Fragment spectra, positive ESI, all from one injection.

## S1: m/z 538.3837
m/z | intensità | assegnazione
397.363 | 1.00 | C25H49O3+
398.372 | 0.49 | 
366.372 | 0.29 | C24H48NO+
98.986 | 0.17 | 
134.002 | 0.15 | 
178.125 | 0.14 | 
283.266 | 0.14 | 
260.160 | 0.14 | 
497.287 | 0.14 | 
95.079 | 0.13 | 
155.010 | 0.13 | C3H8O5P+
168.078 | 0.13 | C5H15NO3P+
211.132 | 0.13 | C12H19O3+
216.065 | 0.13 | 
298.274 | 0.12 | C18H36NO2+
198.056 | 0.12 | 
299.295 | 0.12 | C19H39O2+
285.287 | 0.12 | 
109.095 | 0.11 | 
223.200 | 0.11 | 
282.283 | 0.11 | 
184.074 | 0.10 | 
Assignment: Tentative composition C27H57NO7P+. Likely class: Glycerophospholipids. (p = 0.54). RT = 8.9 min

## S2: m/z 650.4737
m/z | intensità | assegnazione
509.453 | 1.00 | C32H61O4+
510.460 | 0.27 | 
111.111 | 0.23 | 
507.445 | 0.18 | 
97.102 | 0.17 | C7H13+
573.126 | 0.15 | 
307.184 | 0.15 | 
137.128 | 0.13 | 
166.056 | 0.13 | 
123.137 | 0.13 | 
285.245 | 0.13 | 
322.181 | 0.13 | 
254.244 | 0.12 | 
272.828 | 0.12 | 
335.227 | 0.12 | 
264.280 | 0.12 | 
109.095 | 0.11 | 
207.202 | 0.11 | 
313.192 | 0.11 | 
203.110 | 0.11 | 
413.277 | 0.10 | 
220.966 | 0.10 | 
Assignment: Level 3: PE 29:0 | C34H68NO8P | [M+H]+. RT = 13.3 min

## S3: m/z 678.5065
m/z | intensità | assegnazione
537.485 | 1.00 | C34H65O4+
538.491 | 0.27 | 
313.273 | 0.20 | C19H37O3+
188.149 | 0.15 | 
95.085 | 0.14 | C7H11+
300.260 | 0.14 | 
268.267 | 0.13 | 
125.126 | 0.13 | 
478.330 | 0.13 | C24H49NO6P+
522.445 | 0.12 | 
486.236 | 0.12 | 
121.098 | 0.12 | 
109.097 | 0.12 | 
301.207 | 0.12 | 
239.235 | 0.11 | C16H31O+
256.170 | 0.11 | C17H22NO+
365.312 | 0.11 | 
225.147 | 0.11 | C13H21O3+
282.273 | 0.11 | 
283.263 | 0.11 | C18H35O2+
537.554 | 0.11 | 
454.869 | 0.10 | 
Assignment: [M+H]+ of PE 31:0, C36H72NO8P (rule-based lipid annotation). Sum composition; the individual chains are not resolved. RT = 9.0 min

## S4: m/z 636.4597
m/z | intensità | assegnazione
495.440 | 1.00 | C31H59O4+
496.438 | 0.65 | 
353.349 | 0.34 | 
109.099 | 0.28 | 
337.320 | 0.22 | 
311.295 | 0.21 | C20H39O2+
123.114 | 0.21 | 
497.452 | 0.20 | C31H61O4+
336.323 | 0.20 | C22H42NO+
362.306 | 0.19 | 
244.238 | 0.17 | 
466.247 | 0.17 | 
227.879 | 0.16 | 
498.260 | 0.16 | 
250.251 | 0.16 | C17H32N+
268.258 | 0.15 | 
310.310 | 0.15 | C20H40NO+
97.098 | 0.15 | 
633.515 | 0.14 | 
195.172 | 0.14 | 
282.272 | 0.14 | 
313.309 | 0.14 | C20H41O2+
Assignment: [M+H]+ of PE 28:0, C33H66NO8P (rule-based lipid annotation). RT = 11.1 min

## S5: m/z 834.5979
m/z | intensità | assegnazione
184.071 | 1.00 | 
577.514 | 0.11 | C37H69O4+
834.605 | 0.10 | precursor
185.078 | 0.10 | 
651.547 | 0.07 | 
650.592 | 0.06 | 
605.539 | 0.06 | 
649.513 | 0.06 | 
831.689 | 0.06 | 
771.470 | 0.06 | 
146.978 | 0.06 | 
689.663 | 0.06 | 
284.004 | 0.05 | 
265.276 | 0.05 | 
124.995 | 0.04 | 
773.662 | 0.04 | 
463.910 | 0.04 | 
524.355 | 0.04 | 
174.911 | 0.04 | 
81.978 | 0.04 | 
Assignment: Ion formula C48H85NO8P+; adduct and structure open. Likely class: Glycerophospholipids. (p = 0.98). RT = 9.7 min

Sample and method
Species named by the depositors: Homo sapiens
MS platform: maXis
Preparation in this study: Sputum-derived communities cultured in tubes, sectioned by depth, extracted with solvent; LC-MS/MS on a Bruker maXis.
Material: sputum culture section
Study: 3D WinCF Tubes
Keywords: cystic fibrosis
